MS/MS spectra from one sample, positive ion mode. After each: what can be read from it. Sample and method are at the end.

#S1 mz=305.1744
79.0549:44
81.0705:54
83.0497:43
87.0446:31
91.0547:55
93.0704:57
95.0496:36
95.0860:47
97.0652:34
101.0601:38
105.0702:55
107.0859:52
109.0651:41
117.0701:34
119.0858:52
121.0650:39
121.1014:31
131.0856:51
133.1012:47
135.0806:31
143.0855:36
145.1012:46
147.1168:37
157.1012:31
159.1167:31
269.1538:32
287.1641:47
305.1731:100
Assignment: No confident match or formula. RT = 6.5 min

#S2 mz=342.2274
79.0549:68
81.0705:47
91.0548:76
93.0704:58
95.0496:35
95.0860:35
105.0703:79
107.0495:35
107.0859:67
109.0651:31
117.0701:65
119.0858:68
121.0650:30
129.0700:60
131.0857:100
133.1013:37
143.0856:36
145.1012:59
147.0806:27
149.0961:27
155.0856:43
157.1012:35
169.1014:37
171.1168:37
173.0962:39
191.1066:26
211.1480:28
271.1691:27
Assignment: C18H32NO5+; most likely C18H28O5 as [M+NH4]+. No structure assigned. RT = 6.6 min.
Assigned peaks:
m/z 79.0549 C6H7+
m/z 81.0705 C6H9+
m/z 91.0548 C7H7+
m/z 93.0704 C7H9+
m/z 95.0496 C6H7O+
m/z 95.0860 C7H11+
m/z 105.0703 C8H9+
m/z 107.0495 C7H7O+
m/z 107.0859 C8H11+
m/z 109.0651 C7H9O+
m/z 117.0701 C9H9+
m/z 119.0858 C9H11+
m/z 121.0650 C8H9O+
m/z 129.0700 C10H9+
m/z 143.0856 C11H11+
m/z 147.0806 C10H11O+
m/z 149.0961 C10H13O+
m/z 155.0856 C12H11+
m/z 157.1012 C12H13+
m/z 169.1014 C13H13+
m/z 171.1168 C13H15+
m/z 173.0962 C12H13O+
m/z 211.1480 C16H19+
m/z 271.1691 C18H23O2+

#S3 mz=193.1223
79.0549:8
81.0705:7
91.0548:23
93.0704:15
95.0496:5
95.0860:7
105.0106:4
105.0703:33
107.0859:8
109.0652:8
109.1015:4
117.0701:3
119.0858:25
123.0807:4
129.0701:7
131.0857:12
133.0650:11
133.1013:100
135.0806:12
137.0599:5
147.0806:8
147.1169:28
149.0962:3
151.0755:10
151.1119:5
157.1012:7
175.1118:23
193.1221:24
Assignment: The ion is C12H17O2+. RT = 6.5 min.
Assigned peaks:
m/z 79.0549 C6H7+
m/z 81.0705 C6H9+
m/z 91.0548 C7H7+
m/z 93.0704 C7H9+
m/z 95.0496 C6H7O+
m/z 95.0860 C7H11+
m/z 105.0703 C8H9+
m/z 107.0859 C8H11+
m/z 109.0652 C7H9O+
m/z 119.0858 C9H11+
m/z 129.0701 C10H9+
m/z 133.0650 C9H9O+
m/z 135.0806 C9H11O+
m/z 137.0599 C8H9O2+
m/z 147.0806 C10H11O+
m/z 147.1169 C11H15+
m/z 151.0755 C9H11O2+
m/z 151.1119 C10H15O+
m/z 157.1012 C12H13+
m/z 175.1118 C12H15O+
m/z 193.1221 C12H17O2+ precursor

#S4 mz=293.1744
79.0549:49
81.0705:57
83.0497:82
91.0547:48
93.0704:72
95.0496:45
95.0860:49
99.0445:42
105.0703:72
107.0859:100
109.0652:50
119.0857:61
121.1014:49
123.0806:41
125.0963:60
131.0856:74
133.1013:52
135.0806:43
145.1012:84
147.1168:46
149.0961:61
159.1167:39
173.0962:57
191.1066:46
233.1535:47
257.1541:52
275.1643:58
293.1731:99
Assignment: Unassigned. RT = 6.4 min

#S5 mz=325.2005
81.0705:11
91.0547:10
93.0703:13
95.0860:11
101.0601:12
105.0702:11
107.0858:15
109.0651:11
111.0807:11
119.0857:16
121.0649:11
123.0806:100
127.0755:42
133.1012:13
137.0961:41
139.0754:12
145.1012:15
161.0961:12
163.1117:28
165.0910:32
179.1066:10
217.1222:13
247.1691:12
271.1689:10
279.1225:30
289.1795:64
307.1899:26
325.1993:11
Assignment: The ion is C18H29O5+. RT = 6.3 min.
Assigned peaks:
m/z 81.0705 C6H9+
m/z 91.0547 C7H7+
m/z 93.0703 C7H9+
m/z 95.0860 C7H11+
m/z 101.0601 C5H9O2+
m/z 105.0702 C8H9+
m/z 107.0858 C8H11+
m/z 109.0651 C7H9O+
m/z 111.0807 C7H11O+
m/z 119.0857 C9H11+
m/z 121.0649 C8H9O+
m/z 127.0755 C7H11O2+
m/z 137.0961 C9H13O+
m/z 139.0754 C8H11O2+
m/z 161.0961 C11H13O+
m/z 163.1117 C11H15O+
m/z 165.0910 C10H13O2+
m/z 179.1066 C11H15O2+
m/z 247.1691 C16H23O2+
m/z 271.1689 C18H23O2+
m/z 289.1795 C18H25O3+
m/z 307.1899 C18H27O4+
m/z 325.1993 C18H29O5+ precursor

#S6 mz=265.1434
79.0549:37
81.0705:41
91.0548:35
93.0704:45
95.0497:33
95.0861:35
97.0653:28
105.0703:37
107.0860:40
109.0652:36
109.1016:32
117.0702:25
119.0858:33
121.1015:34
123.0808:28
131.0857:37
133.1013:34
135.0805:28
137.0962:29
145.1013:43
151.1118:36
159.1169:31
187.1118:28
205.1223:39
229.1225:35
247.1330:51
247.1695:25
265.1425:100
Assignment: The ion is C15H21O4+. RT = 6.5 min.
Assigned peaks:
m/z 79.0549 C6H7+
m/z 81.0705 C6H9+
m/z 91.0548 C7H7+
m/z 93.0704 C7H9+
m/z 95.0497 C6H7O+
m/z 95.0861 C7H11+
m/z 97.0653 C6H9O+
m/z 105.0703 C8H9+
m/z 107.0860 C8H11+
m/z 109.0652 C7H9O+
m/z 109.1016 C8H13+
m/z 117.0702 C9H9+
m/z 119.0858 C9H11+
m/z 135.0805 C9H11O+
m/z 137.0962 C9H13O+
m/z 151.1118 C10H15O+
m/z 159.1169 C12H15+
m/z 187.1118 C13H15O+
m/z 205.1223 C13H17O2+
m/z 229.1225 C15H17O2+
m/z 247.1330 C15H19O3+
m/z 265.1425 C15H21O4+ precursor

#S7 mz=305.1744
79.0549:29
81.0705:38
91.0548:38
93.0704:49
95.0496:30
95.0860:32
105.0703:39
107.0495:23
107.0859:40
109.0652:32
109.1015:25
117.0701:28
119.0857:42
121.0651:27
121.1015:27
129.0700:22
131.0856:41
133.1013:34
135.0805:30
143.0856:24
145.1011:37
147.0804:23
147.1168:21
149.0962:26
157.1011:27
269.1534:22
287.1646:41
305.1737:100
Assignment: Level 3: related to the [M+H]+ ion of 4-Androsten-11beta-ol-3,17-dione, CC12CC(O)C3C(CCC4=CC(=O)CCC43C)C1CCC2=O, with +O -CH2 (+1.9793 Da). That gives C18H24O4 ([M+H]+). Treat the relationship as a lead only. RT = 6.3 min.
Assigned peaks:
m/z 79.0549 C6H7+
m/z 81.0705 C6H9+
m/z 91.0548 C7H7+
m/z 93.0704 C7H9+
m/z 95.0496 C6H7O+
m/z 95.0860 C7H11+
m/z 105.0703 C8H9+
m/z 107.0495 C7H7O+
m/z 107.0859 C8H11+
m/z 109.0652 C7H9O+
m/z 109.1015 C8H13+
m/z 117.0701 C9H9+
m/z 119.0857 C9H11+
m/z 121.0651 C8H9O+
m/z 129.0700 C10H9+
m/z 135.0805 C9H11O+
m/z 143.0856 C11H11+
m/z 147.0804 C10H11O+
m/z 147.1168 C11H15+
m/z 149.0962 C10H13O+
m/z 157.1011 C12H13+
m/z 305.1737 C18H25O4+ precursor

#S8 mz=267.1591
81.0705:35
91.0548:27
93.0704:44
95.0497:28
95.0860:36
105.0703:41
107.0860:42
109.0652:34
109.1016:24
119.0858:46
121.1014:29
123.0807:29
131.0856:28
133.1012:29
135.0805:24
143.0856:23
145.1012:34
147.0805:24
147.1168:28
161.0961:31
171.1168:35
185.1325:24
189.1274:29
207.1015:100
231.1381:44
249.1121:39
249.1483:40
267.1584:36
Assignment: The ion is C15H23O4+. RT = 6.6 min.
Assigned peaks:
m/z 81.0705 C6H9+
m/z 91.0548 C7H7+
m/z 93.0704 C7H9+
m/z 95.0497 C6H7O+
m/z 95.0860 C7H11+
m/z 105.0703 C8H9+
m/z 107.0860 C8H11+
m/z 109.0652 C7H9O+
m/z 109.1016 C8H13+
m/z 119.0858 C9H11+
m/z 135.0805 C9H11O+
m/z 143.0856 C11H11+
m/z 147.0805 C10H11O+
m/z 147.1168 C11H15+
m/z 161.0961 C11H13O+
m/z 171.1168 C13H15+
m/z 185.1325 C14H17+
m/z 189.1274 C13H17O+
m/z 207.1015 C12H15O3+
m/z 231.1381 C15H19O2+
m/z 249.1483 C15H21O3+
m/z 267.1584 C15H23O4+ precursor

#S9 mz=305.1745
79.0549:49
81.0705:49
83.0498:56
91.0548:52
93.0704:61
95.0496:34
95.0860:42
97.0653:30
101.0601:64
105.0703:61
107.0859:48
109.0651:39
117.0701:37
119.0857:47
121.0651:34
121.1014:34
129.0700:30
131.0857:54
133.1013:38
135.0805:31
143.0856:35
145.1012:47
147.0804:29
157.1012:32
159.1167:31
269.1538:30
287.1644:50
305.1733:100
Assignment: Level 3: related to the [M+H-H2O]+ ion of 12,15-dihydroxy-7-methyl-8-oxabicyclo[11.3.0]hexadeca-2,10-dien-9-one, CC1CCCC=CC2CC(O)CC2C(O)C=CC(=O)O1, with +C2H2O (+42.0106 Da). Ion formula C18H25O4+. Treat the relationship as a lead only. RT = 6.4 min.
Assigned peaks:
m/z 79.0549 C6H7+
m/z 81.0705 C6H9+
m/z 83.0498 C5H7O+
m/z 91.0548 C7H7+
m/z 93.0704 C7H9+
m/z 95.0496 C6H7O+
m/z 95.0860 C7H11+
m/z 97.0653 C6H9O+
m/z 105.0703 C8H9+
m/z 107.0859 C8H11+
m/z 109.0651 C7H9O+
m/z 117.0701 C9H9+
m/z 119.0857 C9H11+
m/z 121.0651 C8H9O+
m/z 129.0700 C10H9+
m/z 135.0805 C9H11O+
m/z 143.0856 C11H11+
m/z 147.0804 C10H11O+
m/z 157.1012 C12H13+
m/z 159.1167 C12H15+
m/z 269.1538 C18H21O2+
m/z 287.1644 C18H23O3+
m/z 305.1733 C18H25O4+ precursor

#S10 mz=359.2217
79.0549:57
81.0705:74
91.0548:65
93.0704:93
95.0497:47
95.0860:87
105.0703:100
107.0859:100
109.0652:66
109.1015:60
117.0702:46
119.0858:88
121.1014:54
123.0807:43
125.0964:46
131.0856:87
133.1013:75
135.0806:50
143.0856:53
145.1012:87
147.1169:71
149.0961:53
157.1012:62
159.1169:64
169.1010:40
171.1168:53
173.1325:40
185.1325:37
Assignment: C22H31O4+; most likely C22H30O4 as [M+H]+. No structure assigned. RT = 6.5 min.
Candidates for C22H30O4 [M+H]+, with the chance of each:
Canrenoic acid, CC12CCC(=O)C=C1C=CC1C2CCC2(C)C1CCC2(O)CCC(=O)O 0.24
13-epi-13-J4-NeuroP, CCC1C(=O)C=CC1C=CC(O)CC=CCC=CCC=CCCC(=O)O 0.04
other 0.72
Assigned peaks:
m/z 79.0549 C6H7+
m/z 81.0705 C6H9+
m/z 91.0548 C7H7+
m/z 93.0704 C7H9+
m/z 95.0497 C6H7O+
m/z 95.0860 C7H11+
m/z 105.0703 C8H9+
m/z 107.0859 C8H11+
m/z 109.0652 C7H9O+
m/z 109.1015 C8H13+
m/z 117.0702 C9H9+
m/z 119.0858 C9H11+
m/z 125.0964 C8H13O+
m/z 135.0806 C9H11O+
m/z 143.0856 C11H11+
m/z 147.1169 C11H15+
m/z 149.0961 C10H13O+
m/z 157.1012 C12H13+
m/z 159.1169 C12H15+
m/z 169.1010 C13H13+
m/z 171.1168 C13H15+
m/z 173.1325 C13H17+
m/z 185.1325 C14H17+

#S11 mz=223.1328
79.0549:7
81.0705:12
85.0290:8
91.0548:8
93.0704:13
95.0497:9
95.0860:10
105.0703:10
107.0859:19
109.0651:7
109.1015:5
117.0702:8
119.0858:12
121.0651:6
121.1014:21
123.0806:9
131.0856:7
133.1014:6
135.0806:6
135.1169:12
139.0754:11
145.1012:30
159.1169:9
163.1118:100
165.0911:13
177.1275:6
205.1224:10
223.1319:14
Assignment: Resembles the [M+H]+ spectrum of Dihydroactinidiolide (CC1(C)CCCC2(C)OC(=O)C=C12, m/z 181.1223); the precursor differs by +C2H2O. Likely C13H18O3, observed as [M+H]+. The scaffold is a hypothesis. RT = 6.4 min.
Assigned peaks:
m/z 79.0549 C6H7+
m/z 81.0705 C6H9+
m/z 85.0290 C4H5O2+
m/z 91.0548 C7H7+
m/z 93.0704 C7H9+
m/z 95.0497 C6H7O+
m/z 95.0860 C7H11+
m/z 105.0703 C8H9+
m/z 107.0859 C8H11+
m/z 109.0651 C7H9O+
m/z 109.1015 C8H13+
m/z 117.0702 C9H9+
m/z 119.0858 C9H11+
m/z 121.0651 C8H9O+
m/z 135.0806 C9H11O+
m/z 135.1169 C10H15+
m/z 139.0754 C8H11O2+
m/z 163.1118 C11H15O+
m/z 165.0911 C10H13O2+
m/z 177.1275 C12H17O+
m/z 205.1224 C13H17O2+
m/z 223.1319 C13H19O3+ precursor

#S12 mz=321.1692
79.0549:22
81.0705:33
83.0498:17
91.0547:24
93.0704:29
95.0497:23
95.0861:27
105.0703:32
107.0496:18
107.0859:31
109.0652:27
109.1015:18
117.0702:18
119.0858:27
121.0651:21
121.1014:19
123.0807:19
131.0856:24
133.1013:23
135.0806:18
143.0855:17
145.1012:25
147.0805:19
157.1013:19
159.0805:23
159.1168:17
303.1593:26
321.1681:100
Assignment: Unknown. RT = 6.5 min

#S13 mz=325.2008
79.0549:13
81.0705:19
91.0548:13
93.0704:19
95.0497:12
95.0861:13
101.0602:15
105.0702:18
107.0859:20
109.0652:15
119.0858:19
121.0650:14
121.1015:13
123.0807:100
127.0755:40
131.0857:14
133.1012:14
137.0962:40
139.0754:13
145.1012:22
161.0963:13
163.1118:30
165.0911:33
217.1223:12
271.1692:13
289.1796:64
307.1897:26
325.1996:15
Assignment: The ion is C18H29O5+. RT = 6.4 min.
Assigned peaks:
m/z 79.0549 C6H7+
m/z 81.0705 C6H9+
m/z 91.0548 C7H7+
m/z 93.0704 C7H9+
m/z 95.0497 C6H7O+
m/z 95.0861 C7H11+
m/z 101.0602 C5H9O2+
m/z 105.0702 C8H9+
m/z 107.0859 C8H11+
m/z 109.0652 C7H9O+
m/z 119.0858 C9H11+
m/z 121.0650 C8H9O+
m/z 127.0755 C7H11O2+
m/z 137.0962 C9H13O+
m/z 139.0754 C8H11O2+
m/z 161.0963 C11H13O+
m/z 163.1118 C11H15O+
m/z 165.0911 C10H13O2+
m/z 271.1692 C18H23O2+
m/z 289.1796 C18H25O3+
m/z 325.1996 C18H29O5+ precursor

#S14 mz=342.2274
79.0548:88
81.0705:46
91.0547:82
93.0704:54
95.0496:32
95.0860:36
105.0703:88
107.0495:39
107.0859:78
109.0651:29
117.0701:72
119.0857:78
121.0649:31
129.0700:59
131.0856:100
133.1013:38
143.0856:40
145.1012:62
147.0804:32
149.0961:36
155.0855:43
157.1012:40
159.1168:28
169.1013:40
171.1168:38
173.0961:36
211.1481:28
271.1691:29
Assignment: The ion is C18H32NO5+. RT = 6.5 min.
Assigned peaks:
m/z 79.0548 C6H7+
m/z 81.0705 C6H9+
m/z 91.0547 C7H7+
m/z 93.0704 C7H9+
m/z 95.0496 C6H7O+
m/z 95.0860 C7H11+
m/z 105.0703 C8H9+
m/z 107.0495 C7H7O+
m/z 107.0859 C8H11+
m/z 109.0651 C7H9O+
m/z 117.0701 C9H9+
m/z 119.0857 C9H11+
m/z 121.0649 C8H9O+
m/z 129.0700 C10H9+
m/z 143.0856 C11H11+
m/z 147.0804 C10H11O+
m/z 149.0961 C10H13O+
m/z 155.0855 C12H11+
m/z 157.1012 C12H13+
m/z 159.1168 C12H15+
m/z 169.1013 C13H13+
m/z 171.1168 C13H15+
m/z 173.0961 C12H13O+
m/z 211.1481 C16H19+
m/z 271.1691 C18H23O2+

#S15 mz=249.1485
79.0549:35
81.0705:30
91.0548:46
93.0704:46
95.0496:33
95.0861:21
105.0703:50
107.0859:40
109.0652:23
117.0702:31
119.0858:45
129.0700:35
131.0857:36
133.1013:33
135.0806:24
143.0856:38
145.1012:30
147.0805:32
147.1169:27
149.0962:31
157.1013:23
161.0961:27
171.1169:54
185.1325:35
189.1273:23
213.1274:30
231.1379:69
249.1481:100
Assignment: C15H21O3+; most likely C15H20O3 as [M+H]+. No structure assigned. RT = 6.4 min.
Assigned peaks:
m/z 79.0549 C6H7+
m/z 81.0705 C6H9+
m/z 91.0548 C7H7+
m/z 93.0704 C7H9+
m/z 95.0496 C6H7O+
m/z 95.0861 C7H11+
m/z 105.0703 C8H9+
m/z 107.0859 C8H11+
m/z 109.0652 C7H9O+
m/z 117.0702 C9H9+
m/z 119.0858 C9H11+
m/z 129.0700 C10H9+
m/z 135.0806 C9H11O+
m/z 143.0856 C11H11+
m/z 147.0805 C10H11O+
m/z 147.1169 C11H15+
m/z 149.0962 C10H13O+
m/z 157.1013 C12H13+
m/z 161.0961 C11H13O+
m/z 171.1169 C13H15+
m/z 185.1325 C14H17+
m/z 189.1273 C13H17O+
m/z 213.1274 C15H17O+
m/z 231.1379 C15H19O2+
m/z 249.1481 C15H21O3+ precursor

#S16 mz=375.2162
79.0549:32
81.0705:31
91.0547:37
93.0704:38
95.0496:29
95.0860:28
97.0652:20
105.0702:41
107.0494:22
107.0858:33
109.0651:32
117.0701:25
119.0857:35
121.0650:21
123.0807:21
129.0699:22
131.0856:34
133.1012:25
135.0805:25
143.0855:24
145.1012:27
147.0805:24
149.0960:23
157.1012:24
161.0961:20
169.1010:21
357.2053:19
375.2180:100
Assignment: The ion is C22H31O5+. RT = 6.6 min.
Assigned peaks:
m/z 79.0549 C6H7+
m/z 81.0705 C6H9+
m/z 91.0547 C7H7+
m/z 93.0704 C7H9+
m/z 95.0496 C6H7O+
m/z 95.0860 C7H11+
m/z 97.0652 C6H9O+
m/z 105.0702 C8H9+
m/z 107.0494 C7H7O+
m/z 107.0858 C8H11+
m/z 109.0651 C7H9O+
m/z 117.0701 C9H9+
m/z 119.0857 C9H11+
m/z 121.0650 C8H9O+
m/z 129.0699 C10H9+
m/z 135.0805 C9H11O+
m/z 143.0855 C11H11+
m/z 147.0805 C10H11O+
m/z 149.0960 C10H13O+
m/z 157.1012 C12H13+
m/z 161.0961 C11H13O+
m/z 169.1010 C13H13+
m/z 375.2180 C22H31O5+ precursor

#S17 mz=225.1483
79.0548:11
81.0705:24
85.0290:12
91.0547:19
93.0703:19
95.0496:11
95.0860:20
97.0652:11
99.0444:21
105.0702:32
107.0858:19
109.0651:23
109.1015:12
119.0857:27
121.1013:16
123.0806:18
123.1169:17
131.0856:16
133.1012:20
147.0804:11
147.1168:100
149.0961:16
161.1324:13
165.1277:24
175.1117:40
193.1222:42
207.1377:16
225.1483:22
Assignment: C13H21O3+; most likely C13H20O3 as [M+H]+. No structure assigned. RT = 6.4 min.
Candidates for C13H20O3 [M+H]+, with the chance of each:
Methyl jasmonate, CCC=CCC1C(=O)CCC1CC(=O)OC 0.12
methyl 7-(5-oxocyclopenten-1-yl)heptanoate, COC(=O)CCCCCCC1=CCCC1=O 0.07
other 0.81
Assigned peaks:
m/z 79.0548 C6H7+
m/z 81.0705 C6H9+
m/z 85.0290 C4H5O2+
m/z 91.0547 C7H7+
m/z 93.0703 C7H9+
m/z 95.0496 C6H7O+
m/z 95.0860 C7H11+
m/z 97.0652 C6H9O+
m/z 99.0444 C5H7O2+
m/z 105.0702 C8H9+
m/z 107.0858 C8H11+
m/z 109.0651 C7H9O+
m/z 109.1015 C8H13+
m/z 119.0857 C9H11+
m/z 123.1169 C9H15+
m/z 147.0804 C10H11O+
m/z 147.1168 C11H15+
m/z 149.0961 C10H13O+
m/z 161.1324 C12H17+
m/z 165.1277 C11H17O+
m/z 175.1117 C12H15O+
m/z 193.1222 C12H17O2+
m/z 207.1377 C13H19O2+
m/z 225.1483 C13H21O3+ precursor

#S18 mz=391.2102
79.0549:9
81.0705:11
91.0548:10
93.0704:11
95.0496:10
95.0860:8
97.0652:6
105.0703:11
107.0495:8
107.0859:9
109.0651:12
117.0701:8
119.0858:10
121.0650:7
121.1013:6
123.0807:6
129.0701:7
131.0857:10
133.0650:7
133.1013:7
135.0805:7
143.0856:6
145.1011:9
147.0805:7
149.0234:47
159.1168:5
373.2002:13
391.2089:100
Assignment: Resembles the [M+H]+ spectrum of 5-[2-(furan-3-yl)ethyl]-8a-(hydroxymethyl)-5,6-dimethyl-3,4,4a,6,7,8-hexahydronaphthalene-1-carboxylic acid (CC1CCC2(CO)C(C(=O)O)=CCCC2C1(C)CCc1ccoc1, m/z 333.2060); the precursor differs by +C2H2O2. Likely C22H30O6, observed as [M+H]+. The formula is firmer than the structure. RT = 6.6 min.
Assigned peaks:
m/z 79.0549 C6H7+
m/z 81.0705 C6H9+
m/z 91.0548 C7H7+
m/z 93.0704 C7H9+
m/z 95.0496 C6H7O+
m/z 95.0860 C7H11+
m/z 105.0703 C8H9+
m/z 107.0495 C7H7O+
m/z 107.0859 C8H11+
m/z 117.0701 C9H9+
m/z 119.0858 C9H11+
m/z 121.0650 C8H9O+
m/z 129.0701 C10H9+
m/z 133.0650 C9H9O+
m/z 135.0805 C9H11O+
m/z 143.0856 C11H11+
m/z 147.0805 C10H11O+
m/z 159.1168 C12H15+
m/z 391.2089 C22H31O6+ precursor

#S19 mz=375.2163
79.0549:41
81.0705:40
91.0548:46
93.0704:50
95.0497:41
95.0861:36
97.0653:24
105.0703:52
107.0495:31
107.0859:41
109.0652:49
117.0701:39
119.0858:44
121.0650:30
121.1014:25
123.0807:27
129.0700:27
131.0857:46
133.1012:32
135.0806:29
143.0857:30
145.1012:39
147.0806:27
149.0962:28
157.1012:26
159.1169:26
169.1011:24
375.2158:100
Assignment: The ion is C22H31O5+. RT = 6.5 min.
Assigned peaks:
m/z 79.0549 C6H7+
m/z 81.0705 C6H9+
m/z 91.0548 C7H7+
m/z 93.0704 C7H9+
m/z 95.0497 C6H7O+
m/z 95.0861 C7H11+
m/z 97.0653 C6H9O+
m/z 105.0703 C8H9+
m/z 107.0495 C7H7O+
m/z 107.0859 C8H11+
m/z 109.0652 C7H9O+
m/z 117.0701 C9H9+
m/z 119.0858 C9H11+
m/z 121.0650 C8H9O+
m/z 129.0700 C10H9+
m/z 135.0806 C9H11O+
m/z 143.0857 C11H11+
m/z 147.0806 C10H11O+
m/z 149.0962 C10H13O+
m/z 157.1012 C12H13+
m/z 159.1169 C12H15+
m/z 169.1011 C13H13+
m/z 375.2158 C22H31O5+ precursor

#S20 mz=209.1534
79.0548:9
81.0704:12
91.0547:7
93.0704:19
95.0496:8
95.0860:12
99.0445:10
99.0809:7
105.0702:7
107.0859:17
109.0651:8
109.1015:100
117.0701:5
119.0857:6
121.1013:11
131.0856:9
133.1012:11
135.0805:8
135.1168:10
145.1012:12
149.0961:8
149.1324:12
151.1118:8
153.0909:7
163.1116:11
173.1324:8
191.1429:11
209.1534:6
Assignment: The ion is C13H21O2+. RT = 6.5 min.
Assigned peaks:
m/z 79.0548 C6H7+
m/z 81.0704 C6H9+
m/z 91.0547 C7H7+
m/z 93.0704 C7H9+
m/z 95.0496 C6H7O+
m/z 95.0860 C7H11+
m/z 99.0445 C5H7O2+
m/z 99.0809 C6H11O+
m/z 105.0702 C8H9+
m/z 107.0859 C8H11+
m/z 109.0651 C7H9O+
m/z 109.1015 C8H13+
m/z 119.0857 C9H11+
m/z 135.0805 C9H11O+
m/z 135.1168 C10H15+
m/z 149.0961 C10H13O+
m/z 149.1324 C11H17+
m/z 151.1118 C10H15O+
m/z 153.0909 C9H13O2+
m/z 163.1116 C11H15O+
m/z 173.1324 C13H17+
m/z 191.1429 C13H19O+
m/z 209.1534 C13H21O2+ precursor

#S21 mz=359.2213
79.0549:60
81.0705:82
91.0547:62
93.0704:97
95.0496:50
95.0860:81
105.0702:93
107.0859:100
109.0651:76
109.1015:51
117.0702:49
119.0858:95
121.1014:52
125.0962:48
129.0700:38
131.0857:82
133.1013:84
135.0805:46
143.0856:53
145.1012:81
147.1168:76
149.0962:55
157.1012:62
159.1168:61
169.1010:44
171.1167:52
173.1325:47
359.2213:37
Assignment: C22H31O4+; most likely C22H30O4 as [M+H]+. No structure assigned. RT = 6.6 min.
Candidates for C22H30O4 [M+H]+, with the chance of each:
Canrenoic acid, CC12CCC(=O)C=C1C=CC1C2CCC2(C)C1CCC2(O)CCC(=O)O 0.24
13-epi-13-J4-NeuroP, CCC1C(=O)C=CC1C=CC(O)CC=CCC=CCC=CCCC(=O)O 0.04
other 0.72
Assigned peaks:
m/z 79.0549 C6H7+
m/z 81.0705 C6H9+
m/z 91.0547 C7H7+
m/z 93.0704 C7H9+
m/z 95.0496 C6H7O+
m/z 95.0860 C7H11+
m/z 105.0702 C8H9+
m/z 107.0859 C8H11+
m/z 109.0651 C7H9O+
m/z 109.1015 C8H13+
m/z 117.0702 C9H9+
m/z 119.0858 C9H11+
m/z 125.0962 C8H13O+
m/z 129.0700 C10H9+
m/z 135.0805 C9H11O+
m/z 143.0856 C11H11+
m/z 147.1168 C11H15+
m/z 149.0962 C10H13O+
m/z 157.1012 C12H13+
m/z 159.1168 C12H15+
m/z 169.1010 C13H13+
m/z 171.1167 C13H15+
m/z 173.1325 C13H17+
m/z 359.2213 C22H31O4+ precursor

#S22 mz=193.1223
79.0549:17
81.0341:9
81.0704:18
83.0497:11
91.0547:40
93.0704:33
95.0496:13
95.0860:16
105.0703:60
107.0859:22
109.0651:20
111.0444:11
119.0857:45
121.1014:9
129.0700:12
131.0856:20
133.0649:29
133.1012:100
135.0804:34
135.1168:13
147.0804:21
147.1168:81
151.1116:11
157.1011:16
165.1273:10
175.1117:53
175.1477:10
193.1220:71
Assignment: The ion is C12H17O2+. May be an in-source fragment of S17. RT = 6.4 min.
Assigned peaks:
m/z 79.0549 C6H7+
m/z 81.0341 C5H5O+
m/z 81.0704 C6H9+
m/z 83.0497 C5H7O+
m/z 91.0547 C7H7+
m/z 93.0704 C7H9+
m/z 95.0496 C6H7O+
m/z 95.0860 C7H11+
m/z 105.0703 C8H9+
m/z 107.0859 C8H11+
m/z 109.0651 C7H9O+
m/z 111.0444 C6H7O2+
m/z 119.0857 C9H11+
m/z 129.0700 C10H9+
m/z 133.0649 C9H9O+
m/z 135.0804 C9H11O+
m/z 135.1168 C10H15+
m/z 147.0804 C10H11O+
m/z 147.1168 C11H15+
m/z 151.1116 C10H15O+
m/z 157.1011 C12H13+
m/z 165.1273 C11H17O+
m/z 175.1117 C12H15O+
m/z 193.1220 C12H17O2+ precursor

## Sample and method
Source given for the study: environmental samples
Mass spectrometer: Q Exactive
Sample: method: positive mode; material: seawater dissolved organic matter; extract: PPL solid-phase extraction; setting: sea foam
Data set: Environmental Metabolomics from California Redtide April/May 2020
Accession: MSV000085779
